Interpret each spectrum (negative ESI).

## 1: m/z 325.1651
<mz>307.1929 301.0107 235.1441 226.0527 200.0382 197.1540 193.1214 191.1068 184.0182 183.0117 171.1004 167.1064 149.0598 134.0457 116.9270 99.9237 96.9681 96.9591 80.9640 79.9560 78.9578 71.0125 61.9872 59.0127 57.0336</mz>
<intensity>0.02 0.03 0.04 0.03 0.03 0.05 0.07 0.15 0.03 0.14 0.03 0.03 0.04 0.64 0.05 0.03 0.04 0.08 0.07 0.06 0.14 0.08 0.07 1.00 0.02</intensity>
<assignment>"" "" "" "" "" "C12H21O2-" "C12H17O2-" "C12H15O2-" "" "" "" "" "C9H9O2-" "" "" "" "" "" "" "" "" "C3H3O2-" "" "C2H3O2-" ""</assignment>
Call: Composition C17H25O6-; not identified further. (p = 0.92).

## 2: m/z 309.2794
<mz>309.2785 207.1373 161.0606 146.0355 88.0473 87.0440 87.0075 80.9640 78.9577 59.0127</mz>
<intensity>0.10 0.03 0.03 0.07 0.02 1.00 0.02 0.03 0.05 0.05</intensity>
<assignment>"C20H37O2- (precursor)" "" "" "" "" "C4H7O2-" "" "" "" "C2H3O2-"</assignment>
Call: C20H37O2-; most likely C20H38O2 as [M-H]-. No structure assigned. (p = 0.90).

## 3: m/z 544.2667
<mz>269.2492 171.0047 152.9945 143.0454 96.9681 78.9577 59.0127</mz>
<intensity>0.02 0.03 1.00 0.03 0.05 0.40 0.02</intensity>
<assignment>"" "" "C3H6O5P-" "" "H2O4P-" "O3P-" ""</assignment>
Call: [M-H]- of LPS 20:4, C26H44NO9P. (p = 0.95).

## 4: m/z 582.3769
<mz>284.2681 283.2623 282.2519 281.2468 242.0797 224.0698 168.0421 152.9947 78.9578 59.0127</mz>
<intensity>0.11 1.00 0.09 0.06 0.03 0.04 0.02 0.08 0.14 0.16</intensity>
<assignment>"" "C18H35O2-" "" "" "C14H12NO3-" "C14H10NO2-" "C4H11NO4P-" "C3H6O5P-" "O3P-" ""</assignment>
Call: LPC 18:0, C26H54NO7P, [M+CH3COO]- (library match). Class: lysophosphatidylcholine.

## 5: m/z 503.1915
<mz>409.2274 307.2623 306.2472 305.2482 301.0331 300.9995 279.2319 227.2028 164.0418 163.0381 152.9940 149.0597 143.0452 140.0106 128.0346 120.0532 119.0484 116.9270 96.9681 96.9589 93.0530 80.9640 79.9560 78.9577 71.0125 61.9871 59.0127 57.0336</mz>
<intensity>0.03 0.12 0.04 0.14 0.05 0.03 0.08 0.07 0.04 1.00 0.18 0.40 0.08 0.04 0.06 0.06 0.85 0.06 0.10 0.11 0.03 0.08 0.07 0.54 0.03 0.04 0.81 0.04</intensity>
<assignment>"" "" "" "" "C15H9O7-" "" "" "" "" "C9H7O3-" "" "C9H9O2-" "" "" "" "" "C8H7O-" "" "" "" "" "" "" "" "" "" "C2H3O2-" "C3H5O-"</assignment>
Call: Composition C26H31O10-; not identified further. (p = 0.97).

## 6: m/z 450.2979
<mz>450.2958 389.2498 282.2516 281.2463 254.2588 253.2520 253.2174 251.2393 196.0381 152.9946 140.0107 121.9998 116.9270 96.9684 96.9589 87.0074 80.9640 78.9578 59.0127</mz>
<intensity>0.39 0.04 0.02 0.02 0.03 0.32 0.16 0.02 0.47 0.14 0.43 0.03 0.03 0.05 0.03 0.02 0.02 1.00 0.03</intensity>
<assignment>"C22H45NO6P- (precursor)" "" "" "" "" "C17H33O-" "" "" "" "C3H6O5P-" "C2H7NO4P-" "" "" "H2O4P-" "" "" "" "O3P-" ""</assignment>
Call: Composition C22H45NO6P-; not identified further. Class: Glycerophospholipids. (p = 1.00).

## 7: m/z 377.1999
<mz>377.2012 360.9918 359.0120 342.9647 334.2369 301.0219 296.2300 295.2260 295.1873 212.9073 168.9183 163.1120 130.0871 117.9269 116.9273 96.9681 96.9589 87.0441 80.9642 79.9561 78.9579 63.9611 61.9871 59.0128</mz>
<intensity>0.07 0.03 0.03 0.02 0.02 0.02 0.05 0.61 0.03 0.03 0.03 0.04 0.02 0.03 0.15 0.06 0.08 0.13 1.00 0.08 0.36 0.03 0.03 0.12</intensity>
<assignment>"C18H33O6S- (precursor)" "" "" "" "" "" "" "C18H31O3- (loss of H2O3S)" "" "" "" "C11H15O-" "" "" "" "" "HO4S-" "C4H7O2-" "HO3S-" "" "" "" "" "C2H3O2-"</assignment>
Call: Composition C18H33O6S-; not identified further. (p = 0.97).

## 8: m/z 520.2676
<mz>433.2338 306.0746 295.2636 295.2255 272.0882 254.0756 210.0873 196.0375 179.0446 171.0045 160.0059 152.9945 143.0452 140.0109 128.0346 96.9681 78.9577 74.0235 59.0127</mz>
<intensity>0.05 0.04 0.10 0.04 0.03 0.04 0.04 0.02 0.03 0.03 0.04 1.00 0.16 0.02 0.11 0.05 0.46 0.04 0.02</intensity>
<assignment>"C21H38O7P- (loss of C3H5NO2)" "" "" "" "" "" "" "" "" "" "" "C3H6O5P-" "" "" "C5H6NO3-" "H2O4P-" "O3P-" "" ""</assignment>
Call: C24H43NO9P-; most likely C24H44NO9P as [M-H]-. No structure assigned. Class: Glycerophospholipids. (p = 0.94).

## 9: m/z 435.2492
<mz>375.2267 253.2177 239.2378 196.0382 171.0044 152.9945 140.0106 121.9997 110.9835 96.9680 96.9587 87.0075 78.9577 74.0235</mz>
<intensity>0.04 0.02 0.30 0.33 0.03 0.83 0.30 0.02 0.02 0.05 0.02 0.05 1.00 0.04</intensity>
<assignment>"C19H36O5P- (loss of C2H4O2)" "" "" "" "" "C3H6O5P-" "C6H4O4-•" "" "" "H2O4P-" "" "C3H3O3-" "O3P-" ""</assignment>
Call: Composition C21H40O7P-; not identified further. Class: Glycerophospholipids. May be an in-source fragment. (p = 0.96).

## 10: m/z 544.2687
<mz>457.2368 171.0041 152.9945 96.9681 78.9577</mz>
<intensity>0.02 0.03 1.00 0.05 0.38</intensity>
<assignment>"" "" "C3H6O5P-" "H2O4P-" "O3P-"</assignment>
Call: [M-H]- of LPS 20:4, C26H44NO9P. (p = 0.96).

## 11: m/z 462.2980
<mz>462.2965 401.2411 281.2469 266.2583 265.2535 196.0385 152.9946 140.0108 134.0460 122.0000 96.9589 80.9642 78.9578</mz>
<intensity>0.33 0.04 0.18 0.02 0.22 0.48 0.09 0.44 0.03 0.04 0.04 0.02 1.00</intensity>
<assignment>"C23H45NO6P- (precursor)" "" "C18H33O2-" "" "" "" "C3H6O5P-" "C2H7NO4P-" "" "" "" "" "O3P-"</assignment>
Call: Composition C23H45NO6P-; not identified further. Class: Glycerophospholipids. (p = 1.00).

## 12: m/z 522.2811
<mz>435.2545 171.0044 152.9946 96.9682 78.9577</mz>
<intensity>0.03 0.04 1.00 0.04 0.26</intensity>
<assignment>"" "" "C3H6O5P-" "H2O4P-" "O3P-"</assignment>
Call: [M-H]- of LPS 18:1, C24H46NO9P; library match, given at the level the spectrum supports. (lysophosphatidylserine).

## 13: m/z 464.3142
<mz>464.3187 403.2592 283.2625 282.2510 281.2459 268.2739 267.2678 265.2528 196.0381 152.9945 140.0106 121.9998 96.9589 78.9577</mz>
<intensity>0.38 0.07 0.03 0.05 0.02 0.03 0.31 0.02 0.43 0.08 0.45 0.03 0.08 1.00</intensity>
<assignment>"" "C21H40O5P- (loss of C2H7NO)" "" "" "" "" "C18H35O-" "" "" "C3H6O5P-" "C2H7NO4P-" "" "" "O3P-"</assignment>
Call: Composition C23H47NO6P-; not identified further. Class: Glycerophospholipids. (p = 1.00).

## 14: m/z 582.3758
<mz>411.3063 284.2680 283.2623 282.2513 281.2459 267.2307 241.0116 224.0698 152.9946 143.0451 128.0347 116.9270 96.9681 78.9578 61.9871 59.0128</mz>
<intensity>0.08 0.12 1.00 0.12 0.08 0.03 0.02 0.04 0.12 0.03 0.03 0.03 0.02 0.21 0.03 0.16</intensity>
<assignment>"" "" "C18H35O2-" "" "" "" "" "C14H10NO2-" "C3H6O5P-" "" "" "" "H2O4P-" "O3P-" "" ""</assignment>
Call: Tentative: LPC 18:0 (C26H54NO7P, [M+CH3COO]-). Belongs to lysophosphatidylcholine.

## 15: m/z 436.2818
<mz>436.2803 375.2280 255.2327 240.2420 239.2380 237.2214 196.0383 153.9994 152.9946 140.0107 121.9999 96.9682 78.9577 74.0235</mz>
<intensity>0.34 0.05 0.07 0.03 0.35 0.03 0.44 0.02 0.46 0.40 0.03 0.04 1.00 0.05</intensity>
<assignment>"C21H43NO6P- (precursor)" "C19H36O5P- (loss of C2H7NO)" "" "" "" "" "" "" "C3H6O5P-" "C2H7NO4P-" "" "" "O3P-" "C2H4NO2-"</assignment>
Call: Composition C21H43NO6P-; not identified further. Class: Glycerophospholipids. (p = 1.00).

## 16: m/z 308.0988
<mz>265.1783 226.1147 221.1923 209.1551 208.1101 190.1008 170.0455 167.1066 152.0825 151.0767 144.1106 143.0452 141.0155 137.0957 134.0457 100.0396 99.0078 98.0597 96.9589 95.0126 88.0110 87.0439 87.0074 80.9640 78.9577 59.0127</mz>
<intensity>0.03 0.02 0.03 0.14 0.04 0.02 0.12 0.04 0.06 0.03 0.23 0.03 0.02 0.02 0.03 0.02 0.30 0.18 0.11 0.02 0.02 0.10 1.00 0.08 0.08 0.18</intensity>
<assignment>"" "" "" "" "" "" "C7H8NO4-" "C10H15O2-" "" "" "" "" "" "" "" "" "C4H3O3-" "C5H8NO-" "" "" "" "C4H7O2-" "C3H3O3-" "" "" "C2H3O2-"</assignment>
Call: C11H18NO9-; most likely C11H19NO9 as [M-H]-. No structure assigned. (p = 0.94).
Candidates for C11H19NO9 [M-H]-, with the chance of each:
  0.09 N-acetylneuraminate, CC(=O)NC1C(O)CC(O)(C(=O)O)OC1C(O)C(O)CO
  0.09 Aceneuramic acid, CC(=O)NC(C(O)CC(=O)C(=O)O)C(O)C(O)C(O)CO
  0.82 none of these

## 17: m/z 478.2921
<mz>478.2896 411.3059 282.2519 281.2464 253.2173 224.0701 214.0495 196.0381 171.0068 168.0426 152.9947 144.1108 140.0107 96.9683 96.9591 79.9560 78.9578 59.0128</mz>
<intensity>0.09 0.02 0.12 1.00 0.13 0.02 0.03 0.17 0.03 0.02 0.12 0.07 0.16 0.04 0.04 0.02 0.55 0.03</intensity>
<assignment>"C23H45NO7P- (precursor)" "" "" "C18H33O2-" "" "" "" "" "" "" "C3H6O5P-" "" "C2H7NO4P-" "" "" "" "O3P-" ""</assignment>
Call: [M-H]- of LPE 18:1, C23H46NO7P (rule-based lipid annotation).

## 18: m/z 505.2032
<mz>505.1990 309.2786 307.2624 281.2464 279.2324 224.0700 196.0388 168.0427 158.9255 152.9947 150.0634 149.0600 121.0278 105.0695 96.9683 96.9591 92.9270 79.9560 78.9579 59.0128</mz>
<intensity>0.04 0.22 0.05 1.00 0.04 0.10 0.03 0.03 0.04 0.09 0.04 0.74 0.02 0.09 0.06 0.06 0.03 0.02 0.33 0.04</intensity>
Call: No annotation.

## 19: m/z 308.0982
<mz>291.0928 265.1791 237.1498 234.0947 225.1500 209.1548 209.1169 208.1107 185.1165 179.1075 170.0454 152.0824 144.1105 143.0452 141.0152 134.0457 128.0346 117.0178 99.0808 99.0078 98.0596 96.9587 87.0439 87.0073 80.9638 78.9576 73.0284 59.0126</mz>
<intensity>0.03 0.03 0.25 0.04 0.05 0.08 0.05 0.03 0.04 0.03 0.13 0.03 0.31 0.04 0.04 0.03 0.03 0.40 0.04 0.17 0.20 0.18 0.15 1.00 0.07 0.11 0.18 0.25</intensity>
<assignment>"" "" "" "" "" "" "" "" "" "" "C7H8NO4-" "" "" "" "" "" "" "C4H5O4-" "C6H11O-" "C4H3O3-" "C5H8NO-" "" "C4H7O2-" "C3H3O3-" "" "" "C3H5O2-" "C2H3O2-"</assignment>
Call: C11H18NO9-; most likely C11H19NO9 as [M-H]-. No structure assigned. (p = 0.93).
Candidates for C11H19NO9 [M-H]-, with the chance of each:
  0.09 N-acetylneuraminate, CC(=O)NC1C(O)CC(O)(C(=O)O)OC1C(O)C(O)CO
  0.09 Aceneuramic acid, CC(=O)NC(C(O)CC(=O)C(=O)O)C(O)C(O)C(O)CO
  0.82 none of these

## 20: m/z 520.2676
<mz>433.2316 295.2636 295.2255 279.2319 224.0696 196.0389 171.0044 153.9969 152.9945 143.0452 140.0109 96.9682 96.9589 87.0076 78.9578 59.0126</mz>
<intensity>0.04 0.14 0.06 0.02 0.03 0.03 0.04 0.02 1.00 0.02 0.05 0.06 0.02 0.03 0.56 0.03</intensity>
<assignment>"C21H38O7P- (loss of C3H5NO2)" "" "C18H31O3-" "" "" "" "" "" "C3H6O5P-" "" "C2H7NO4P-" "H2O4P-" "" "" "O3P-" ""</assignment>
Call: C24H43NO9P-; most likely C24H44NO9P as [M-H]-. No structure assigned. Class: Glycerophospholipids. (p = 0.96).

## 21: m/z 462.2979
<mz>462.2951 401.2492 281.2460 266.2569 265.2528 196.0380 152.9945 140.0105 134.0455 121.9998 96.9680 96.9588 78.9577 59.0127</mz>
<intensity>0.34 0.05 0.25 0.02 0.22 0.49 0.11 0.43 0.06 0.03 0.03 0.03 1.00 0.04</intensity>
<assignment>"C23H45NO6P- (precursor)" "" "C18H33O2-" "" "C18H33O-" "" "C3H6O5P-" "C2H7NO4P-" "" "" "" "" "O3P-" ""</assignment>
Call: Composition C23H45NO6P-; not identified further. Class: Glycerophospholipids. (p = 1.00).

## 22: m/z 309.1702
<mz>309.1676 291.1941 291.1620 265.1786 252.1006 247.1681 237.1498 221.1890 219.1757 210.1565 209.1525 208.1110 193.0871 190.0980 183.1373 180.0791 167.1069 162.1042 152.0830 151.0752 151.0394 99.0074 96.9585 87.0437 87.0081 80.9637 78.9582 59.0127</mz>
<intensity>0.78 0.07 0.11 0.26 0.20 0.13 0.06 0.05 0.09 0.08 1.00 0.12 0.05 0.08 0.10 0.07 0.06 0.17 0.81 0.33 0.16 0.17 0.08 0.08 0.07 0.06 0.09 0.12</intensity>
<assignment>"C17H25O5- (precursor)" "" "" "C16H25O3- (loss of CO2)" "" "C16H23O2- (loss of CH2O3)" "" "C15H25O- (loss of C2O4)" "" "" "C13H21O2-" "" "" "" "C11H19O2-" "" "C10H15O2-" "C11H14O-•" "C9H12O2-•" "C9H11O2-" "C8H7O3-" "C4H3O3-" "" "C4H7O2-" "C3H3O3-" "" "" "C2H3O2-"</assignment>
Call: C17H25O5-; most likely C17H26O5 as [M-H]-. No structure assigned. (p = 0.89).

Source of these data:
Species named by the depositors: Rattus norvegicus
Acquired on: Thermo Q Exactive HF-X Orbitrap
Preparation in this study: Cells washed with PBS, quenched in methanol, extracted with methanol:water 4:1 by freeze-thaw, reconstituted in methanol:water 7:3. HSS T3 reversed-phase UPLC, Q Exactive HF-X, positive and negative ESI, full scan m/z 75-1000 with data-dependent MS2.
Run details: method: negative ion mode, reversed phase HSS T3; chromatography: Reversed phase; ACQUITY UPLC HSS T3 (100 x 2.1mm,1.8um); material: Rat H9C2 cell line
Title: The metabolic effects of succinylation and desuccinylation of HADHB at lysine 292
